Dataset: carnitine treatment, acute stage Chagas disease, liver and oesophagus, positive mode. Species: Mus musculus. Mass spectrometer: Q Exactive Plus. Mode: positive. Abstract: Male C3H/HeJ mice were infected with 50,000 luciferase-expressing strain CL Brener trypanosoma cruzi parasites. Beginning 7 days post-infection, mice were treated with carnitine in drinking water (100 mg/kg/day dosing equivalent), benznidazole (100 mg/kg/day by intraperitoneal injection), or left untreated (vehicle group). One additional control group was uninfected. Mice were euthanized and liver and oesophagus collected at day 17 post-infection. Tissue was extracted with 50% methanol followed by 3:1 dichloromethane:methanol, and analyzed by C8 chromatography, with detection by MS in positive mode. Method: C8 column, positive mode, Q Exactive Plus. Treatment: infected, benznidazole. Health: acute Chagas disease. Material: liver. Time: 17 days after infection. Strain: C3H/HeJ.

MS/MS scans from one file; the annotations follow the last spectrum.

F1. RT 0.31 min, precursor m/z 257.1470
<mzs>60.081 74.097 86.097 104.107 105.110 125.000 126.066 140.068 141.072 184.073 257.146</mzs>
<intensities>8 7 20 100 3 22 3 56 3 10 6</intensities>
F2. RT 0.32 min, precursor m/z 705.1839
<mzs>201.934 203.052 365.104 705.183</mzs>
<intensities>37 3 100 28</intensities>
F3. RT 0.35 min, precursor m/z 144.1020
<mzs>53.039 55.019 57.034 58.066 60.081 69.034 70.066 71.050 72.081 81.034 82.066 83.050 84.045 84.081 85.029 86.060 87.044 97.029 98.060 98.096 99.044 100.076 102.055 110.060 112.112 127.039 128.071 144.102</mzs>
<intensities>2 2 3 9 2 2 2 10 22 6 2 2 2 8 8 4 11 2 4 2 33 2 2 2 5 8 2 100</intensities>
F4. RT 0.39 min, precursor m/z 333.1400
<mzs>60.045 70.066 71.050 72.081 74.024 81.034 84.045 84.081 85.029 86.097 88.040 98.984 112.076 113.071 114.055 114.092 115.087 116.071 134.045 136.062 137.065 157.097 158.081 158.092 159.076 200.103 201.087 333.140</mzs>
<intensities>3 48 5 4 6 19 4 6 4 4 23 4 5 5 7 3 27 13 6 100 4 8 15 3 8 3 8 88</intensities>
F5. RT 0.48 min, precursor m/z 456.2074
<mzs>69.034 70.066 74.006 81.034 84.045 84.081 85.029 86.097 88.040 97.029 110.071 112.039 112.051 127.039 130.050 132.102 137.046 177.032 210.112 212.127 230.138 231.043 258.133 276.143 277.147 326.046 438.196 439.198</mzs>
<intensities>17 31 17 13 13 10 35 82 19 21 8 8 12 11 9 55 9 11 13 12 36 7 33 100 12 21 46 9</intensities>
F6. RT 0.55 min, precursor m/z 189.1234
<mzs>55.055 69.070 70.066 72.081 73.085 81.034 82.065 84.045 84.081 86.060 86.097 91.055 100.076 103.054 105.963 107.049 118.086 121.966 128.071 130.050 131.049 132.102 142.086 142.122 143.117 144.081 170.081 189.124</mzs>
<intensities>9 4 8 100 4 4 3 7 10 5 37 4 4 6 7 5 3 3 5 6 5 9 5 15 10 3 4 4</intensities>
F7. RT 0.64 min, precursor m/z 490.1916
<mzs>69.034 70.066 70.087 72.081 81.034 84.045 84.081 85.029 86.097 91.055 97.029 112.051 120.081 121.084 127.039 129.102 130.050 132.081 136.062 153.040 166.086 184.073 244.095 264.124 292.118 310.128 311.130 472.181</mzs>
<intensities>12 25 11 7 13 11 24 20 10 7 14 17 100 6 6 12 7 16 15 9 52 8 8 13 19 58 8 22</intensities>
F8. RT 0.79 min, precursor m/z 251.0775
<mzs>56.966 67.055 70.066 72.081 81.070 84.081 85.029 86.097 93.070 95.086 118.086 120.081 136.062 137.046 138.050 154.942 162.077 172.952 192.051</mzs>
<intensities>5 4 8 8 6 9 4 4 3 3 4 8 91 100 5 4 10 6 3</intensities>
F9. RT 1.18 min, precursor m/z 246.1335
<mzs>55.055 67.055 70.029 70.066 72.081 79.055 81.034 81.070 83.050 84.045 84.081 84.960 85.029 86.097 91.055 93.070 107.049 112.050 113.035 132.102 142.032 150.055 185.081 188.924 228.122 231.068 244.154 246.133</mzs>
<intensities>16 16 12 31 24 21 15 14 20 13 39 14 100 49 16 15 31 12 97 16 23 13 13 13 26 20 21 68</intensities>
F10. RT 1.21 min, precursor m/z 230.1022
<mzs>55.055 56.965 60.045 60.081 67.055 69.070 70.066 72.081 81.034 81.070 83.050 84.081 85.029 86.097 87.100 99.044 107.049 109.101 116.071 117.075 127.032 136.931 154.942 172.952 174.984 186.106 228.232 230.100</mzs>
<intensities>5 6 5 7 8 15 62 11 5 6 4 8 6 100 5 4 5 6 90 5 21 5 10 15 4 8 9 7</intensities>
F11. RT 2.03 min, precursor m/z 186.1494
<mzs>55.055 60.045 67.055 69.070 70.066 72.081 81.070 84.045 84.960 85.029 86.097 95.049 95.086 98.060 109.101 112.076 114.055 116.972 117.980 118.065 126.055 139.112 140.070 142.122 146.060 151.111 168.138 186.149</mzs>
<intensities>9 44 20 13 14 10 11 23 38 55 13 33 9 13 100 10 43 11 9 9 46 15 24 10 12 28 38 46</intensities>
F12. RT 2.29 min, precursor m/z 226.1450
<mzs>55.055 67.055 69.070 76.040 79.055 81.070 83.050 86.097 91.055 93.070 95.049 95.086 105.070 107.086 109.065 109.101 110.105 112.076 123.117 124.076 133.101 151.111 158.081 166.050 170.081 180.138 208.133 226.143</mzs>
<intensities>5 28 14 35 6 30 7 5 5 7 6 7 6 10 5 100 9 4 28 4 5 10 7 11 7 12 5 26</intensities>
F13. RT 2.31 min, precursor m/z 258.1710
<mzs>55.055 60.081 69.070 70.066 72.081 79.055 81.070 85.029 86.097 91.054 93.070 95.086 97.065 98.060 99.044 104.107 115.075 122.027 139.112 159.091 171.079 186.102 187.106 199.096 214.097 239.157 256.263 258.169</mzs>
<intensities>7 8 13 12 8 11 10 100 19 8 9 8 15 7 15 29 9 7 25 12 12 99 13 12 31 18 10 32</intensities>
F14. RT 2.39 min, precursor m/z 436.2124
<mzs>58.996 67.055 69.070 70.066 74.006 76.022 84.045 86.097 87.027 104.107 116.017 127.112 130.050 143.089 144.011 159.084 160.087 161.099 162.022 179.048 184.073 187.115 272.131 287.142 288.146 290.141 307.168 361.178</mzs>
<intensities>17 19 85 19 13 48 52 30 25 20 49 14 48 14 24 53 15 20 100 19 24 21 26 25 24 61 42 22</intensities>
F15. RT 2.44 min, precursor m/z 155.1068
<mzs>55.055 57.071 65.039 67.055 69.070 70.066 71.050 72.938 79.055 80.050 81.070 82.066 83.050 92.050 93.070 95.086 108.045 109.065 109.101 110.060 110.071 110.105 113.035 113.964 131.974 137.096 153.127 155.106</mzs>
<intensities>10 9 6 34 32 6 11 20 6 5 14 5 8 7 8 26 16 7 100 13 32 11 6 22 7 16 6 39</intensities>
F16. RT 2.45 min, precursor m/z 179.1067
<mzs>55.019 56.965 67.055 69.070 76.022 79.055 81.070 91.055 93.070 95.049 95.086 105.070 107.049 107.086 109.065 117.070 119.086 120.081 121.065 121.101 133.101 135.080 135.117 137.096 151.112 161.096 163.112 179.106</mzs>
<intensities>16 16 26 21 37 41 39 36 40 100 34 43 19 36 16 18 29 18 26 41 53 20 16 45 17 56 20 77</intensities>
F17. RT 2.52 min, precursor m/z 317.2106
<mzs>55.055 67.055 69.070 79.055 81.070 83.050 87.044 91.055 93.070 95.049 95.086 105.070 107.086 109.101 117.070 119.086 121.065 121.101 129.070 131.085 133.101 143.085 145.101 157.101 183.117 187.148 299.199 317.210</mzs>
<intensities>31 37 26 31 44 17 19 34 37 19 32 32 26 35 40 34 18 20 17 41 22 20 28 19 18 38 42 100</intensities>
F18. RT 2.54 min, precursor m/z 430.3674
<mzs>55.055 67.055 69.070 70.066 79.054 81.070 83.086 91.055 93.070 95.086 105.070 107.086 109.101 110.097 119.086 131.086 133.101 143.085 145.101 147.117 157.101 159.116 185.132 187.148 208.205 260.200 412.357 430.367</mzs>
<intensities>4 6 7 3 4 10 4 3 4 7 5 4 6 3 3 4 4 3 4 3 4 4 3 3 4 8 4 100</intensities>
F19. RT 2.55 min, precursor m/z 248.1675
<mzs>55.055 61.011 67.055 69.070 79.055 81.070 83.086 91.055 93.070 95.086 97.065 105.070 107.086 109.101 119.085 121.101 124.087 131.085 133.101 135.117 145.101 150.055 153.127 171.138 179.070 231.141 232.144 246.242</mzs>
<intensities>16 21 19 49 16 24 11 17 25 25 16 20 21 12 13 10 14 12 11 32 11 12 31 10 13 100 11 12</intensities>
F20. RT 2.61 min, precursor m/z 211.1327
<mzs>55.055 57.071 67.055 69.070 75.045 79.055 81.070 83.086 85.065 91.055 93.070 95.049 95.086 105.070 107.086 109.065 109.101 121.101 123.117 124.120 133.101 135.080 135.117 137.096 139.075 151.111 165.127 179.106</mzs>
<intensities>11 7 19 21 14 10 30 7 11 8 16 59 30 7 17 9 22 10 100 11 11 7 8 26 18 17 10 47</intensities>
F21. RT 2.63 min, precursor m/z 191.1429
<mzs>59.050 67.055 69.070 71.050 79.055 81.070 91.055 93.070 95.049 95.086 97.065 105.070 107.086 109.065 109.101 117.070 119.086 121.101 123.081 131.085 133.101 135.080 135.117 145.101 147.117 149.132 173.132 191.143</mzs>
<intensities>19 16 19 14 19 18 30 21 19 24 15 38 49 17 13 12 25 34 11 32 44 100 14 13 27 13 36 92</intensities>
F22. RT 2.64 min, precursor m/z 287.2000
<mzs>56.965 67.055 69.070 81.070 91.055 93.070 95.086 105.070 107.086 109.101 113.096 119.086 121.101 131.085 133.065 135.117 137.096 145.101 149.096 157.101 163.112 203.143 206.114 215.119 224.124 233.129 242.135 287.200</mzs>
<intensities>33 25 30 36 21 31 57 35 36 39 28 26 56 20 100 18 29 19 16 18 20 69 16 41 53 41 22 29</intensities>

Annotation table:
F1 (257.1470): The ion is C10H22N2NaO4+.
Peaks:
  m/z 60.081 C3H10N+ loss of C7H12NNaO4
  m/z 74.097 C4H12N+ loss of C6H10NNaO4
  m/z 86.097 C5H12N+ loss of C5H10NNaO4
  m/z 104.107 C5H14NO+ loss of C5H8NNaO3
  m/z 140.068 C5H11NNaO2+ loss of C5H11NO2
  m/z 257.146 C10H22N2NaO4+ (precursor)
F2 (705.1839): Unassigned.
F3 (144.1020): Tentative composition C7H14NO2+.
Peaks:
  m/z 53.039 C4H5+ loss of C3H9NO2
  m/z 55.019 C3H3O+ loss of C4H11NO
  m/z 57.034 C3H5O+ loss of C4H9NO
  m/z 58.066 C3H8N+ loss of C4H6O2
  m/z 60.081 C3H10N+ loss of C4H4O2
  m/z 69.034 C4H5O+ loss of C3H9NO
  m/z 70.066 C4H8N+ loss of C3H6O2
  m/z 71.050 C4H7O+ loss of C3H7NO
  m/z 72.081 C4H10N+ loss of C3H4O2
  m/z 81.034 C5H5O+ loss of C2H9NO
  m/z 82.066 C5H8N+ loss of C2H6O2
  m/z 83.050 C5H7O+ loss of C2H7NO
  m/z 84.045 C4H6NO+ loss of C3H8O
  m/z 84.081 C5H10N+ loss of C2H4O2
  m/z 85.029 C4H5O2+ loss of C3H9N
  m/z 86.060 C4H8NO+ loss of C3H6O
  m/z 87.044 C4H7O2+ loss of C3H7N
  m/z 98.060 C5H8NO+ loss of C2H6O
  m/z 98.096 C6H12N+ loss of CH2O2
  m/z 99.044 C5H7O2+ loss of C2H7N
  m/z 100.076 C5H10NO+ loss of C2H4O
  m/z 102.055 C4H8NO2+ loss of C3H6
  m/z 110.060 C6H8NO+ loss of CH6O
  m/z 128.071 C6H10NO2+ loss of CH4
  m/z 144.102 C7H14NO2+ (precursor)
F4 (333.1400): C12H21N4O7+; most likely C12H20N4O7 as [M+H]+. No structure assigned.
Chance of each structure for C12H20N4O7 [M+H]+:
  CC(=O)NC(CCCNC(=N)NC(CC(=O)O)C(=O)O)C(=O)O (in silico): 22%
  none of these: 78%
Peaks:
  m/z 70.066 C4H8N+
  m/z 71.050 C4H7O+
  m/z 72.081 C4H10N+
  m/z 74.024 C2H4NO2+
  m/z 81.034 C5H5O+
  m/z 84.045 C4H6NO+
  m/z 84.081 C5H10N+
  m/z 86.097 C5H12N+
  m/z 88.040 C3H6NO2+
  m/z 112.076 C6H10NO+
  m/z 113.071 C5H9N2O+
  m/z 114.055 C5H8NO2+
  m/z 115.087 C5H11N2O+
  m/z 116.071 C5H10NO2+
  m/z 134.045 C4H8NO4+ loss of C8H13N3O3
  m/z 136.062 C4H10NO4+ loss of C8H11N3O3
  m/z 157.097 C7H13N2O2+ loss of C5H8N2O5
  m/z 158.081 C7H12NO3+ loss of C5H9N3O4
  m/z 159.076 C6H11N2O3+ loss of C6H10N2O4
  m/z 201.087 C8H13N2O4+ loss of C4H8N2O3
  m/z 333.140 C12H21N4O7+ (precursor)
F5 (456.2074): The ion is C18H34NO12+.
Peaks:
  m/z 69.034 C4H5O+
  m/z 70.066 C4H8N+
  m/z 81.034 C5H5O+
  m/z 84.045 C4H6NO+
  m/z 84.081 C5H10N+
  m/z 85.029 C4H5O2+
  m/z 86.097 C5H12N+
  m/z 88.040 C3H6NO2+
  m/z 97.029 C5H5O2+
  m/z 112.039 C5H6NO2+
  m/z 127.039 C6H7O3+
  m/z 130.050 C5H8NO3+
  m/z 132.102 C6H14NO2+
  m/z 210.112 C11H16NO3+
  m/z 212.127 C11H18NO3+
  m/z 230.138 C11H20NO4+
  m/z 258.133 C12H20NO5+ loss of C6H14O7
  m/z 276.143 C12H22NO6+ loss of C6H12O6
  m/z 438.196 C18H32NO11+ loss of H2O
F6 (189.1234): C8H17N2O3+; most likely C8H16N2O3 as [M+H]+. No structure assigned.
Chance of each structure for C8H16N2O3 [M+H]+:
  Ala-Val, CC(N)C(=O)NC(C(=O)O)C(C)C: 7%
  Val-L-Ala, CC(NC(=O)C(N)C(C)C)C(=O)O: 5%
  none of these: 88%
Peaks:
  m/z 55.055 C4H7+ loss of C4H10N2O3
  m/z 70.066 C4H8N+ loss of C4H9NO3
  m/z 72.081 C4H10N+ loss of C4H7NO3
  m/z 81.034 C5H5O+ loss of C3H12N2O2
  m/z 84.045 C4H6NO+ loss of C4H11NO2
  m/z 84.081 C5H10N+ loss of C3H7NO3
  m/z 86.060 C4H8NO+ loss of C4H9NO2
  m/z 86.097 C5H12N+ loss of C3H5NO3
  m/z 91.055 C7H7+ loss of CH10N2O3
  m/z 107.049 C7H7O+ loss of CH10N2O2
  m/z 128.071 C6H10NO2+ loss of C2H7NO
  m/z 130.050 C5H8NO3+ loss of C3H9N
  m/z 132.102 C6H14NO2+ loss of C2H3NO
  m/z 142.086 C7H12NO2+ loss of CH5NO
  m/z 143.117 C7H15N2O+ loss of CH2O2
  m/z 189.124 C8H17N2O3+ (precursor)
F7 (490.1916): C21H32NO12+; most likely C21H31NO12 as [M+H]+. No structure assigned.
Peaks:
  m/z 69.034 C4H5O+
  m/z 70.066 C4H8N+
  m/z 72.081 C4H10N+
  m/z 81.034 C5H5O+
  m/z 84.045 C4H6NO+
  m/z 84.081 C5H10N+
  m/z 85.029 C4H5O2+
  m/z 86.097 C5H12N+
  m/z 91.055 C7H7+
  m/z 97.029 C5H5O2+
  m/z 120.081 C8H10N+
  m/z 127.039 C6H7O3+
  m/z 130.050 C5H8NO3+
  m/z 132.081 C9H10N+
  m/z 153.040 C4H9O6+
  m/z 166.086 C9H12NO2+
  m/z 264.124 C14H18NO4+
  m/z 292.118 C15H18NO5+ loss of C6H14O7
  m/z 310.128 C15H20NO6+ loss of C6H12O6
  m/z 472.181 C21H30NO11+ loss of H2O
F8 (251.0775): The ion is C10H11N4O4+. Another ion of the same compound would help confirm this.
Peaks:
  m/z 70.066 C4H8N+ loss of C6H3N3O4
  m/z 81.070 C6H9+ loss of C4H2N4O4
  m/z 120.081 C8H10N+ loss of C2HN3O4
  m/z 137.046 C5H5N4O+ loss of C5H6O3
F9 (246.1335): The ion is C11H20NO5+. Another ion of the same compound would help confirm this.
Peaks:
  m/z 55.055 C4H7+ loss of C7H13NO5
  m/z 67.055 C5H7+ loss of C6H13NO5
  m/z 70.029 C3H4NO+ loss of C8H16O4
  m/z 70.066 C4H8N+ loss of C7H12O5
  m/z 72.081 C4H10N+ loss of C7H10O5
  m/z 79.055 C6H7+ loss of C5H13NO5
  m/z 81.034 C5H5O+ loss of C6H15NO4
  m/z 81.070 C6H9+ loss of C5H11NO5
  m/z 83.050 C5H7O+ loss of C6H13NO4
  m/z 84.045 C4H6NO+ loss of C7H14O4
  m/z 84.081 C5H10N+ loss of C6H10O5
  m/z 85.029 C4H5O2+ loss of C7H15NO3
  m/z 86.097 C5H12N+ loss of C6H8O5
  m/z 91.055 C7H7+ loss of C4H13NO5
  m/z 93.070 C7H9+ loss of C4H11NO5
  m/z 107.049 C7H7O+ loss of C4H13NO4
  m/z 132.102 C6H14NO2+ loss of C5H6O3
  m/z 150.055 C8H8NO2+ loss of C3H12O3
  m/z 185.081 C9H13O4+ loss of C2H7NO
  m/z 246.133 C11H20NO5+ (precursor)
F10 (230.1022): The ion is C10H16NO5+. Another ion of the same compound would help confirm this.
Peaks:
  m/z 55.055 C4H7+ loss of C6H9NO5
  m/z 60.045 C2H6NO+ loss of C8H10O4
  m/z 60.081 C3H10N+ loss of C7H6O5
  m/z 67.055 C5H7+ loss of C5H9NO5
  m/z 69.070 C5H9+ loss of C5H7NO5
  m/z 70.066 C4H8N+ loss of C6H8O5
  m/z 72.081 C4H10N+ loss of C6H6O5
  m/z 81.034 C5H5O+ loss of C5H11NO4
  m/z 81.070 C6H9+ loss of C4H7NO5
  m/z 83.050 C5H7O+ loss of C5H9NO4
  m/z 84.081 C5H10N+ loss of C5H6O5
  m/z 85.029 C4H5O2+ loss of C6H11NO3
  m/z 86.097 C5H12N+ loss of C5H4O5
  m/z 99.044 C5H7O2+ loss of C5H9NO3
  m/z 107.049 C7H7O+ loss of C3H9NO4
  m/z 109.101 C8H13+ loss of C2H3NO5
  m/z 116.071 C5H10NO2+ loss of C5H6O3
F11 (186.1494): The ion is C10H20NO2+.
Peaks:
  m/z 55.055 C4H7+ loss of C6H13NO2
  m/z 60.045 C2H6NO+ loss of C8H14O
  m/z 67.055 C5H7+ loss of C5H13NO2
  m/z 69.070 C5H9+ loss of C5H11NO2
  m/z 70.066 C4H8N+ loss of C6H12O2
  m/z 72.081 C4H10N+ loss of C6H10O2
  m/z 81.070 C6H9+ loss of C4H11NO2
  m/z 84.045 C4H6NO+ loss of C6H14O
  m/z 85.029 C4H5O2+ loss of C6H15N
  m/z 86.097 C5H12N+ loss of C5H8O2
  m/z 95.049 C6H7O+ loss of C4H13NO
  m/z 95.086 C7H11+ loss of C3H9NO2
  m/z 98.060 C5H8NO+ loss of C5H12O
  m/z 109.101 C8H13+ loss of C2H7NO2
  m/z 112.076 C6H10NO+ loss of C4H10O
  m/z 114.055 C5H8NO2+ loss of C5H12
  m/z 139.112 C9H15O+ loss of CH5NO
  m/z 142.122 C8H16NO+ loss of C2H4O
  m/z 151.111 C10H15O+ loss of H2O + NH3
  m/z 168.138 C10H18NO+ loss of H2O
  m/z 186.149 C10H20NO2+ (precursor)
F12 (226.1450): The ion is C12H20NO3+. Likely class: Carboxylic acids and derivatives.
Peaks:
  m/z 55.055 C4H7+ loss of C8H13NO3
  m/z 67.055 C5H7+ loss of C7H13NO3
  m/z 69.070 C5H9+ loss of C7H11NO3
  m/z 76.040 C2H6NO2+ loss of C10H14O
  m/z 79.055 C6H7+ loss of C6H13NO3
  m/z 81.070 C6H9+ loss of C6H11NO3
  m/z 83.050 C5H7O+ loss of C7H13NO2
  m/z 86.097 C5H12N+ loss of C7H8O3
  m/z 91.055 C7H7+ loss of C5H13NO3
  m/z 93.070 C7H9+ loss of C5H11NO3
  m/z 95.049 C6H7O+ loss of C6H13NO2
  m/z 95.086 C7H11+ loss of C5H9NO3
  m/z 105.070 C8H9+ loss of C4H11NO3
  m/z 107.086 C8H11+ loss of C4H9NO3
  m/z 109.065 C7H9O+ loss of C5H11NO2
  m/z 109.101 C8H13+ loss of C4H7NO3
  m/z 112.076 C6H10NO+ loss of C6H10O2
  m/z 123.117 C9H15+ loss of C3H5NO3
  m/z 133.101 C10H13+ loss of C2H7NO3
  m/z 151.111 C10H15O+ loss of C2H5NO2
  m/z 158.081 C7H12NO3+ loss of C5H8
  m/z 170.081 C8H12NO3+ loss of C4H8
  m/z 180.138 C11H18NO+ loss of CH2O2
  m/z 208.133 C12H18NO2+ loss of H2O
  m/z 226.143 C12H20NO3+ (precursor)
F13 (258.1710): [M+H]+ of CAR 6:1, C13H23NO4 (rule-based lipid annotation). The chain is known only by its carbons and double bonds.
Peaks:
  m/z 55.055 C4H7+
  m/z 60.081 C3H10N+ loss of C10H14O4
  m/z 69.070 C5H9+ loss of C8H15NO4
  m/z 70.066 C4H8N+ loss of C9H16O4
  m/z 72.081 C4H10N+ loss of C9H14O4
  m/z 79.055 C6H7+ loss of C7H17NO4
  m/z 81.070 C6H9+ loss of C7H15NO4
  m/z 85.029 C4H5O2+ loss of C9H19NO2
  m/z 86.097 C5H12N+ loss of C8H12O4
  m/z 91.054 C7H7+ loss of C6H17NO4
  m/z 93.070 C7H9+ loss of C6H15NO4
  m/z 95.086 C7H11+ loss of C6H13NO4
  m/z 97.065 C6H9O+ loss of C7H15NO3
  m/z 98.060 C5H8NO+ loss of C8H16O3
  m/z 99.044 C5H7O2+ loss of C8H17NO2
  m/z 104.107 C5H14NO+ loss of C8H10O3
  m/z 115.075 C6H11O2+ loss of C7H13NO2
  m/z 139.112 C9H15O+ loss of C4H9NO3
  m/z 199.096 C10H15O4+ loss of C3H9N
  m/z 258.169 C13H24NO4+ (precursor)
F14 (436.2124): C18H34N3O7S+; most likely C18H33N3O7S as [M+H]+. No structure assigned.
Peaks:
  m/z 58.996 C2H3S+
  m/z 67.055 C5H7+
  m/z 69.070 C5H9+
  m/z 70.066 C4H8N+
  m/z 74.006 C2H4NS+
  m/z 76.022 C2H6NS+
  m/z 84.045 C4H6NO+
  m/z 86.097 C5H12N+
  m/z 87.027 C4H7S+
  m/z 104.107 C5H14NO+
  m/z 116.017 C4H6NOS+
  m/z 127.112 C8H15O+
  m/z 130.050 C5H8NO3+
  m/z 143.089 C8H15S+
  m/z 144.011 C5H6NO2S+
  m/z 159.084 C8H15OS+
  m/z 161.099 C8H17OS+
  m/z 162.022 C5H8NO3S+
  m/z 179.048 C5H11N2O3S+
  m/z 184.073 C9H12O4+•
  m/z 187.115 C10H19OS+
  m/z 272.131 C13H22NO3S+ loss of C5H12N2O4
  m/z 287.142 C13H23N2O3S+ loss of C5H11NO4
  m/z 288.146 C13H22NO6+ loss of C5H12N2OS
  m/z 290.141 C13H24NO4S+ loss of C5H10N2O3
  m/z 307.168 C13H27N2O4S+ loss of C5H7NO3
  m/z 361.178 C16H29N2O5S+ loss of C2H5NO2
F15 (155.1068): The ion is C9H15O2+.
Peaks:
  m/z 55.055 C4H7+ loss of C5H8O2
  m/z 57.071 C4H9+ loss of C5H6O2
  m/z 65.039 C5H5+ loss of C4H10O2
  m/z 67.055 C5H7+ loss of C4H8O2
  m/z 69.070 C5H9+ loss of C4H6O2
  m/z 71.050 C4H7O+ loss of C5H8O
  m/z 79.055 C6H7+ loss of C3H8O2
  m/z 81.070 C6H9+ loss of C3H6O2
  m/z 83.050 C5H7O+ loss of C4H8O
  m/z 93.070 C7H9+ loss of C2H6O2
  m/z 95.086 C7H11+ loss of C2H4O2
  m/z 109.065 C7H9O+ loss of C2H6O
  m/z 109.101 C8H13+ loss of CH2O2
  m/z 137.096 C9H13O+ loss of H2O
  m/z 155.106 C9H15O2+ (precursor)
F16 (179.1067): Formula only (level 4): ion C11H15O2+; adduct uncertain.
Peaks:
  m/z 55.019 C3H3O+ loss of C8H12O
  m/z 67.055 C5H7+ loss of C6H8O2
  m/z 69.070 C5H9+ loss of C6H6O2
  m/z 79.055 C6H7+ loss of C5H8O2
  m/z 81.070 C6H9+ loss of C5H6O2
  m/z 91.055 C7H7+ loss of C4H8O2
  m/z 93.070 C7H9+ loss of C4H6O2
  m/z 95.049 C6H7O+ loss of C5H8O
  m/z 95.086 C7H11+ loss of C4H4O2
  m/z 105.070 C8H9+ loss of C3H6O2
  m/z 107.049 C7H7O+ loss of C4H8O
  m/z 107.086 C8H11+ loss of C3H4O2
  m/z 109.065 C7H9O+ loss of C4H6O
  m/z 117.070 C9H9+ loss of C2H6O2
  m/z 119.086 C9H11+ loss of C2H4O2
  m/z 121.065 C8H9O+ loss of C3H6O
  m/z 121.101 C9H13+ loss of C2H2O2
  m/z 133.101 C10H13+ loss of CH2O2
  m/z 135.080 C9H11O+ loss of C2H4O
  m/z 135.117 C10H15+ loss of CO2
  m/z 137.096 C9H13O+ loss of C2H2O
  m/z 151.112 C10H15O+ loss of CO
  m/z 161.096 C11H13O+ loss of H2O
  m/z 179.106 C11H15O2+ (precursor)
F17 (317.2106): The ion is C20H29O3+.
Peaks:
  m/z 55.055 C4H7+
  m/z 67.055 C5H7+
  m/z 69.070 C5H9+
  m/z 79.055 C6H7+
  m/z 81.070 C6H9+
  m/z 83.050 C5H7O+
  m/z 87.044 C4H7O2+
  m/z 91.055 C7H7+
  m/z 93.070 C7H9+
  m/z 95.049 C6H7O+
  m/z 95.086 C7H11+
  m/z 105.070 C8H9+
  m/z 107.086 C8H11+
  m/z 109.101 C8H13+
  m/z 117.070 C9H9+
  m/z 119.086 C9H11+ loss of C11H18O3
  m/z 121.065 C8H9O+ loss of C12H20O2
  m/z 121.101 C9H13+ loss of C11H16O3
  m/z 129.070 C10H9+ loss of C10H20O3
  m/z 131.085 C10H11+ loss of C10H18O3
  m/z 133.101 C10H13+ loss of C10H16O3
  m/z 143.085 C11H11+ loss of C9H18O3
  m/z 145.101 C11H13+ loss of C9H16O3
  m/z 157.101 C12H13+ loss of C8H16O3
  m/z 183.117 C14H15+ loss of C6H14O3
  m/z 187.148 C14H19+ loss of C6H10O3
  m/z 317.210 C20H29O3+ (precursor)
F18 (430.3674): Level 4: C28H47NO2 | [M+H]+.
Peaks:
  m/z 55.055 C4H7+
  m/z 67.055 C5H7+
  m/z 69.070 C5H9+
  m/z 70.066 C4H8N+
  m/z 79.054 C6H7+
  m/z 81.070 C6H9+
  m/z 83.086 C6H11+
  m/z 91.055 C7H7+
  m/z 93.070 C7H9+
  m/z 95.086 C7H11+
  m/z 105.070 C8H9+
  m/z 107.086 C8H11+
  m/z 109.101 C8H13+
  m/z 110.097 C7H12N+
  m/z 119.086 C9H11+
  m/z 131.086 C10H11+
  m/z 133.101 C10H13+
  m/z 143.085 C11H11+
  m/z 145.101 C11H13+
  m/z 147.117 C11H15+
  m/z 157.101 C12H13+
  m/z 159.116 C12H15+
  m/z 185.132 C14H17+
  m/z 187.148 C14H19+
  m/z 208.205 C14H26N+
  m/z 260.200 C17H26NO+ loss of C11H22O
  m/z 412.357 C28H46NO+ loss of H2O
  m/z 430.367 C28H48NO2+ (precursor)
F19 (248.1675): The ion is C12H26NO2S+.
Peaks:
  m/z 55.055 C4H7+ loss of C8H19NO2S
  m/z 61.011 C2H5S+ loss of C10H21NO2
  m/z 67.055 C5H7+ loss of C7H19NO2S
  m/z 69.070 C5H9+ loss of C7H17NO2S
  m/z 79.055 C6H7+ loss of C6H19NO2S
  m/z 81.070 C6H9+ loss of C6H17NO2S
  m/z 83.086 C6H11+ loss of C6H15NO2S
  m/z 91.055 C7H7+ loss of C5H19NO2S
  m/z 93.070 C7H9+ loss of C5H17NO2S
  m/z 95.086 C7H11+ loss of C5H15NO2S
  m/z 97.065 C6H9O+ loss of C6H17NOS
  m/z 105.070 C8H9+ loss of C4H17NO2S
  m/z 107.086 C8H11+ loss of C4H15NO2S
  m/z 109.101 C8H13+ loss of C4H13NO2S
  m/z 119.085 C9H11+ loss of C3H15NO2S
  m/z 121.101 C9H13+ loss of C3H13NO2S
  m/z 131.085 C10H11+ loss of C2H15NO2S
  m/z 133.101 C10H13+ loss of C2H13NO2S
  m/z 135.117 C10H15+ loss of C2H11NO2S
  m/z 153.127 C10H17O+ loss of C2H9NOS
  m/z 171.138 C10H19O2+ loss of C2H7NS
  m/z 231.141 C12H23O2S+ loss of NH3
F20 (211.1327): The ion is C12H19O3+.
Peaks:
  m/z 55.055 C4H7+ loss of C8H12O3
  m/z 57.071 C4H9+ loss of C8H10O3
  m/z 67.055 C5H7+ loss of C7H12O3
  m/z 69.070 C5H9+ loss of C7H10O3
  m/z 75.045 C3H7O2+ loss of C9H12O
  m/z 79.055 C6H7+ loss of C6H12O3
  m/z 81.070 C6H9+ loss of C6H10O3
  m/z 83.086 C6H11+ loss of C6H8O3
  m/z 85.065 C5H9O+ loss of C7H10O2
  m/z 91.055 C7H7+ loss of C5H12O3
  m/z 93.070 C7H9+ loss of C5H10O3
  m/z 95.049 C6H7O+ loss of C6H12O2
  m/z 95.086 C7H11+ loss of C5H8O3
  m/z 105.070 C8H9+ loss of C4H10O3
  m/z 107.086 C8H11+ loss of C4H8O3
  m/z 109.065 C7H9O+ loss of C5H10O2
  m/z 109.101 C8H13+ loss of C4H6O3
  m/z 121.101 C9H13+ loss of C3H6O3
  m/z 123.117 C9H15+ loss of C3H4O3
  m/z 133.101 C10H13+ loss of C2H6O3
  m/z 135.080 C9H11O+ loss of C3H8O2
  m/z 135.117 C10H15+ loss of C2H4O3
  m/z 137.096 C9H13O+ loss of C3H6O2
  m/z 139.075 C8H11O2+ loss of C4H8O
  m/z 151.111 C10H15O+ loss of C2H4O2
  m/z 165.127 C11H17O+ loss of CH2O2
  m/z 179.106 C11H15O2+ loss of CH4O
F21 (191.1429): The ion is C13H19O+.
Peaks:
  m/z 59.050 C3H7O+ loss of C10H12
  m/z 67.055 C5H7+ loss of C8H12O
  m/z 69.070 C5H9+ loss of C8H10O
  m/z 71.050 C4H7O+ loss of C9H12
  m/z 79.055 C6H7+ loss of C7H12O
  m/z 81.070 C6H9+ loss of C7H10O
  m/z 91.055 C7H7+ loss of C6H12O
  m/z 93.070 C7H9+ loss of C6H10O
  m/z 95.049 C6H7O+ loss of C7H12
  m/z 95.086 C7H11+ loss of C6H8O
  m/z 97.065 C6H9O+ loss of C7H10
  m/z 105.070 C8H9+ loss of C5H10O
  m/z 107.086 C8H11+ loss of C5H8O
  m/z 109.065 C7H9O+ loss of C6H10
  m/z 109.101 C8H13+ loss of C5H6O
  m/z 117.070 C9H9+ loss of C4H10O
  m/z 119.086 C9H11+ loss of C4H8O
  m/z 121.101 C9H13+ loss of C4H6O
  m/z 123.081 C8H11O+ loss of C5H8
  m/z 131.085 C10H11+ loss of C3H8O
  m/z 133.101 C10H13+ loss of C3H6O
  m/z 135.080 C9H11O+ loss of C4H8
  m/z 135.117 C10H15+ loss of C3H4O
  m/z 145.101 C11H13+ loss of C2H6O
  m/z 147.117 C11H15+ loss of C2H4O
  m/z 149.132 C11H17+ loss of C2H2O
  m/z 173.132 C13H17+ loss of H2O
  m/z 191.143 C13H19O+ (precursor)
F22 (287.2000): The ion is C19H27O2+.
Peaks:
  m/z 67.055 C5H7+
  m/z 69.070 C5H9+
  m/z 81.070 C6H9+
  m/z 91.055 C7H7+ loss of C12H20O2
  m/z 93.070 C7H9+ loss of C12H18O2
  m/z 95.086 C7H11+ loss of C12H16O2
  m/z 105.070 C8H9+ loss of C11H18O2
  m/z 107.086 C8H11+ loss of C11H16O2
  m/z 109.101 C8H13+ loss of C11H14O2
  m/z 113.096 C7H13O+ loss of C12H14O
  m/z 119.086 C9H11+ loss of C10H16O2
  m/z 121.101 C9H13+ loss of C10H14O2
  m/z 131.085 C10H11+ loss of C9H16O2
  m/z 133.065 C9H9O+ loss of C10H18O
  m/z 135.117 C10H15+ loss of C9H12O2
  m/z 137.096 C9H13O+ loss of C10H14O
  m/z 145.101 C11H13+ loss of C8H14O2
  m/z 149.096 C10H13O+ loss of C9H14O
  m/z 157.101 C12H13+ loss of C7H14O2
  m/z 163.112 C11H15O+ loss of C8H12O
  m/z 203.143 C14H19O+ loss of C5H8O
  m/z 287.200 C19H27O2+ (precursor)
